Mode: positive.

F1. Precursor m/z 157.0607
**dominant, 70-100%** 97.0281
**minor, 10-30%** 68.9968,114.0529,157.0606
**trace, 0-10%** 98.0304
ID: Ion formula C6H9N2O3+; adduct and structure open. Possibly formed in the source. Confidence 1.00. RT = 5.0 min.
Peak assignments: m/z 157.0606 precursor; m/z 114.0529 C5H8NO2+ loss of HNCO; m/z 97.0281 C5H5O2+ loss of CH4N2O; m/z 68.9968 C3HO2+ loss of C3H8N2O

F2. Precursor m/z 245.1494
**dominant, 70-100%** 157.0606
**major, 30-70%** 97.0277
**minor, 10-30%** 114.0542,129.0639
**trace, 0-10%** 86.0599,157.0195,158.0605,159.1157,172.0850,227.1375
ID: Ion formula C11H21N2O4+; adduct and structure open. Confidence 0.99. RT = 5.1 min.
Peak assignments: m/z 227.1375 C11H19N2O3+ loss of H2O; m/z 157.0606 C6H9N2O3+ loss of C5H12O; m/z 129.0639 C5H9N2O2+; m/z 114.0542 C5H8NO2+; m/z 97.0277 C5H5O2+; m/z 86.0599 C4H8NO+

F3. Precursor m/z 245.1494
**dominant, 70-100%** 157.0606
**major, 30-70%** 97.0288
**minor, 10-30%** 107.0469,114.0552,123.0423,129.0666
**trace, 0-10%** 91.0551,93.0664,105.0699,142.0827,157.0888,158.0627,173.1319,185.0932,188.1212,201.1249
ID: Ion formula C11H21N2O4+; adduct and structure open. Confidence 0.99. RT = 5.1 min.
Peak assignments: m/z 157.0606 C6H9N2O3+ loss of C5H12O; m/z 129.0666 C5H9N2O2+; m/z 123.0423 C7H7O2+; m/z 114.0552 C5H8NO2+; m/z 107.0469 C7H7O+; m/z 105.0699 C8H9+; m/z 97.0288 C5H5O2+; m/z 91.0551 C7H7+

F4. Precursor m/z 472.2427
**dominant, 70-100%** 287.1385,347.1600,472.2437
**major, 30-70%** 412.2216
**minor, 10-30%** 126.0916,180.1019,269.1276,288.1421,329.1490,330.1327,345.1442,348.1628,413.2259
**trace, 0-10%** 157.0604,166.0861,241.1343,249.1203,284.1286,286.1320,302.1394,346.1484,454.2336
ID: C25H34N3O6+; most likely C25H33N3O6 as [M+H]+. No structure assigned. Likely class: Tetrapyrroles and derivatives. Confidence 0.90. RT = 5.1 min.
Peak assignments: m/z 472.2437 precursor; m/z 454.2336 C25H32N3O5+ loss of H2O; m/z 412.2216 C23H30N3O4+ loss of C2H4O2; m/z 330.1327 C18H20NO5+; m/z 302.1394 C17H20NO4+; m/z 287.1385 C16H19N2O3+; m/z 284.1286 C17H18NO3+; m/z 269.1276 C16H17N2O2+; m/z 249.1203 C13H17N2O3+; m/z 241.1343 C15H17N2O+; m/z 180.1019 C10H14NO2+; m/z 166.0861 C9H12NO2+; m/z 157.0604 C6H9N2O3+; m/z 126.0916 C7H12NO+

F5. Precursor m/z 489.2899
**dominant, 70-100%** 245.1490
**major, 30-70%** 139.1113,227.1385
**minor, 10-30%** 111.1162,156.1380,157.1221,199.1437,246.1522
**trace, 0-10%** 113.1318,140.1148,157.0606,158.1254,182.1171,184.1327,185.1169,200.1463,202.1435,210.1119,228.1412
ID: Ion formula C22H41N4O8+; adduct and structure open. Confidence 0.92. RT = 5.3 min.
Peak assignments: m/z 245.1490 C11H21N2O4+; m/z 227.1385 C11H19N2O3+; m/z 202.1435 C10H20NO3+; m/z 199.1437 C10H19N2O2+; m/z 185.1169 C10H17O3+; m/z 184.1327 C10H18NO2+; m/z 182.1171 C10H16NO2+; m/z 157.1221 C9H17O2+; m/z 157.0606 C6H9N2O3+; m/z 156.1380 C9H18NO+; m/z 139.1113 C9H15O+; m/z 111.1162 C8H15+

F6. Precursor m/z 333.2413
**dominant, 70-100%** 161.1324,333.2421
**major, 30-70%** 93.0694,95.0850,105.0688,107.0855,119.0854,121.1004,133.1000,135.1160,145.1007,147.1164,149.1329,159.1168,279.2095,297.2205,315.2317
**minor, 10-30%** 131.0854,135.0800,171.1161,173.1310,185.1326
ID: Ion formula C21H33O3+; adduct and structure open. Confidence 1.00. RT = 5.3 min.
Peak assignments: m/z 333.2421 precursor; m/z 315.2317 C21H31O2+ loss of H2O; m/z 297.2205 C21H29O+ loss of 2 H2O; m/z 279.2095 C21H27+ loss of 3 H2O; m/z 185.1326 C14H17+; m/z 173.1310 C13H17+; m/z 171.1161 C13H15+; m/z 161.1324 C12H17+; m/z 159.1168 C12H15+; m/z 149.1329 C11H17+; m/z 147.1164 C11H15+; m/z 145.1007 C11H13+; m/z 135.1160 C10H15+; m/z 135.0800 C9H11O+; m/z 133.1000 C10H13+; m/z 131.0854 C10H11+; m/z 121.1004 C9H13+; m/z 119.0854 C9H11+; m/z 107.0855 C8H11+; m/z 105.0688 C8H9+; m/z 95.0850 C7H11+; m/z 93.0694 C7H9+
Chance of each structure: CC(=O)C1=CC(O)C2C3CCC4CC(O)CCC4(C)C3CCC12C as [M+H]+ (14%); CC(=O)C12OC1CC1C3CCC4CC(O)CCC4(C)C3CCC12C as [M+H]+ (9%); Alfaxalone, CC(=O)C1CCC2C3CCC4CC(O)CCC4(C)C3C(=O)CC12C as [M+H]+ (5%); CC12CCC3C(CCC4CC(O)CCC43C)C1CC=C2C(=O)CO as [M+H]+ (in silico) (5%); Tetrahydrodeoxycortisol, CC12CCC(O)CC1CCC1C2CCC2(C)C1CCC2(O)C(=O)CO as [M+H-H2O]+ (3%); other (64%)

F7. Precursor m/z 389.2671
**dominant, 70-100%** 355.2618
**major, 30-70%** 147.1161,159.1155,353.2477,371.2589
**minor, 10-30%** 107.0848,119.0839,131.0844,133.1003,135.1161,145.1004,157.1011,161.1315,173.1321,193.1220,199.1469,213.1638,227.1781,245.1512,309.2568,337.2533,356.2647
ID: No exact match. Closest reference: 3a,4b,7a-trihydroxy-5b-cholanoic acid, CC(CCC(=O)O)C1CCC2C3C(O)CC4C(O)C(O)CCC4(C)C3CCC12C ([M+H-H2O]+ 391.2843), shifted by -2.0157 (-H2). (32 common, 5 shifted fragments) That gives C24H37O4+. Treat the relationship as a lead only. RT = 5.4 min.
Peak assignments: m/z 371.2589 C24H35O3+ loss of H2O; m/z 353.2477 C24H33O2+ loss of 2 H2O; m/z 245.1512 C16H21O2+; m/z 227.1781 C17H23+; m/z 213.1638 C16H21+; m/z 199.1469 C15H19+; m/z 193.1220 C12H17O2+; m/z 173.1321 C13H17+; m/z 161.1315 C12H17+; m/z 159.1155 C12H15+; m/z 157.1011 C12H13+; m/z 147.1161 C11H15+; m/z 145.1004 C11H13+; m/z 135.1161 C10H15+; m/z 133.1003 C10H13+; m/z 131.0844 C10H11+; m/z 119.0839 C9H11+; m/z 107.0848 C8H11+

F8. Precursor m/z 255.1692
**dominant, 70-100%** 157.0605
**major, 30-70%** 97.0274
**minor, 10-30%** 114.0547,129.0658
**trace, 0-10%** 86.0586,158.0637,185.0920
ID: C13H23N2O3+; most likely C13H22N2O3 as [M+H]+. No structure assigned. Confidence 0.97. RT = 5.4 min.
Peak assignments: m/z 185.0920 C8H13N2O3+ loss of C5H10; m/z 157.0605 C6H9N2O3+ loss of C7H14; m/z 129.0658 C5H9N2O2+; m/z 114.0547 C5H8NO2+; m/z 97.0274 C5H5O2+

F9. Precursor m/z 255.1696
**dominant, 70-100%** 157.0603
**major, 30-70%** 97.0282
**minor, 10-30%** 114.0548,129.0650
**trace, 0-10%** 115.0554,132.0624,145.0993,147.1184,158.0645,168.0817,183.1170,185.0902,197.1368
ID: C13H23N2O3+; most likely C13H22N2O3 as [M+H]+. No structure assigned. Likely class: Diazines. Confidence 0.97. RT = 5.5 min.
Peak assignments: m/z 185.0902 C8H13N2O3+ loss of C5H10; m/z 157.0603 C6H9N2O3+ loss of C7H14; m/z 129.0650 C5H9N2O2+; m/z 114.0548 C5H8NO2+; m/z 97.0282 C5H5O2+

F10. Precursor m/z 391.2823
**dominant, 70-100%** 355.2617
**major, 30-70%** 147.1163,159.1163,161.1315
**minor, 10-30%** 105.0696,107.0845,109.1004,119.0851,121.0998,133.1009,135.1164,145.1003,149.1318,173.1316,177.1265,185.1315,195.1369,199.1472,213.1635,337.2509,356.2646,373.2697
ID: C24H39O4+; most likely C24H38O4 as [M+H]+. No structure assigned. Confidence 0.81. RT = 5.5 min.
Peak assignments: m/z 373.2697 C24H37O3+ loss of H2O; m/z 355.2617 C24H35O2+ loss of 2 H2O; m/z 337.2509 C24H33O+ loss of 3 H2O; m/z 213.1635 C16H21+; m/z 199.1472 C15H19+; m/z 195.1369 C12H19O2+; m/z 185.1315 C14H17+; m/z 177.1265 C12H17O+; m/z 173.1316 C13H17+; m/z 161.1315 C12H17+; m/z 159.1163 C12H15+; m/z 149.1318 C11H17+; m/z 147.1163 C11H15+; m/z 145.1003 C11H13+; m/z 135.1164 C10H15+; m/z 133.1009 C10H13+; m/z 121.0998 C9H13+; m/z 119.0851 C9H11+; m/z 109.1004 C8H13+; m/z 107.0845 C8H11+; m/z 105.0696 C8H9+
Chance of each structure: CC(CCC(=O)O)C1CCC2C3CC(=O)C4CC(O)CCC4(C)C3CCC12C as [M+H]+ (16%); 3beta,7beta-Dihydroxychol-5-en-24-oic Acid, CC(CCC(=O)O)C1CCC2C3C(O)C=C4CC(O)CCC4(C)C3CCC12C as [M+H]+ (6%); Muricholic acid, CC(CCC(=O)O)C1CCC2C3C(O)C(O)C4CC(O)CCC4(C)C3CCC12C as [M+H-H2O]+ (4%); 12alpha-hydroxy-3-oxo-5beta-cholan-24-oate, CC(CCC(=O)O)C1CCC2C3CCC4CC(=O)CCC4(C)C3CC(O)C12C as [M+H]+ (4%); other (70%)

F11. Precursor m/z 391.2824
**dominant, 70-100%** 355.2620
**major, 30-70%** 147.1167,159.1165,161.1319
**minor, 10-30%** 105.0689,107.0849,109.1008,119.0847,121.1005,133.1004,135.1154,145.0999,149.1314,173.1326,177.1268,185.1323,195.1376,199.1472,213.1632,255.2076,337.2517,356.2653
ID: C24H39O4+; most likely C24H38O4 as [M+H]+. No structure assigned. Confidence 0.81. RT = 5.5 min.
Peak assignments: m/z 355.2620 C24H35O2+ loss of 2 H2O; m/z 337.2517 C24H33O+ loss of 3 H2O; m/z 255.2076 C19H27+; m/z 213.1632 C16H21+; m/z 199.1472 C15H19+; m/z 195.1376 C12H19O2+; m/z 185.1323 C14H17+; m/z 177.1268 C12H17O+; m/z 173.1326 C13H17+; m/z 161.1319 C12H17+; m/z 159.1165 C12H15+; m/z 149.1314 C11H17+; m/z 147.1167 C11H15+; m/z 145.0999 C11H13+; m/z 135.1154 C10H15+; m/z 133.1004 C10H13+; m/z 121.1005 C9H13+; m/z 119.0847 C9H11+; m/z 109.1008 C8H13+; m/z 107.0849 C8H11+; m/z 105.0689 C8H9+
Chance of each structure: CC(CCC(=O)O)C1CCC2C3CC(=O)C4CC(O)CCC4(C)C3CCC12C as [M+H]+ (16%); 3beta,7beta-Dihydroxychol-5-en-24-oic Acid, CC(CCC(=O)O)C1CCC2C3C(O)C=C4CC(O)CCC4(C)C3CCC12C as [M+H]+ (6%); Muricholic acid, CC(CCC(=O)O)C1CCC2C3C(O)C(O)C4CC(O)CCC4(C)C3CCC12C as [M+H-H2O]+ (4%); 12alpha-hydroxy-3-oxo-5beta-cholan-24-oate, CC(CCC(=O)O)C1CCC2C3CCC4CC(=O)CCC4(C)C3CC(O)C12C as [M+H]+ (4%); other (70%)

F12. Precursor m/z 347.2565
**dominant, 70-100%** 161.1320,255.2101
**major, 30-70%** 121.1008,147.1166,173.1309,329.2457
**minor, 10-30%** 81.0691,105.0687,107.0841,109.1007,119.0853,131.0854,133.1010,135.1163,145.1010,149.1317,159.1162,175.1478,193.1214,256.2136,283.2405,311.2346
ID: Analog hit: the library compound | CC(C(O)CC(=O)O)C1CCC2C3C(O)CC4CC(O)CCC4(C)C3CCC12C | [M+H-2H2O]+ | delta -26.0157 | -C2H2. 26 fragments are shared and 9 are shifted. Ion formula C22H35O3+. Treat the relationship as a lead only. RT = 5.6 min.
Peak assignments: m/z 329.2457 C22H33O2+ loss of H2O; m/z 311.2346 C22H31O+ loss of 2 H2O; m/z 255.2101 C19H27+ loss of C3H8O3; m/z 193.1214 C12H17O2+; m/z 175.1478 C13H19+; m/z 173.1309 C13H17+; m/z 161.1320 C12H17+; m/z 159.1162 C12H15+; m/z 149.1317 C11H17+; m/z 147.1166 C11H15+; m/z 145.1010 C11H13+; m/z 135.1163 C10H15+; m/z 133.1010 C10H13+; m/z 131.0854 C10H11+; m/z 121.1008 C9H13+; m/z 119.0853 C9H11+; m/z 109.1007 C8H13+; m/z 107.0841 C8H11+; m/z 105.0687 C8H9+; m/z 81.0691 C6H9+

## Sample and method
Organism or sample type: Rattus norvegicus
MS platform: impact
Method: C18 reversed-phase UHPLC, positive mode, Bruker maXis Impact
Material: cecal content
Tags: GNPS, Metabolomics
Repository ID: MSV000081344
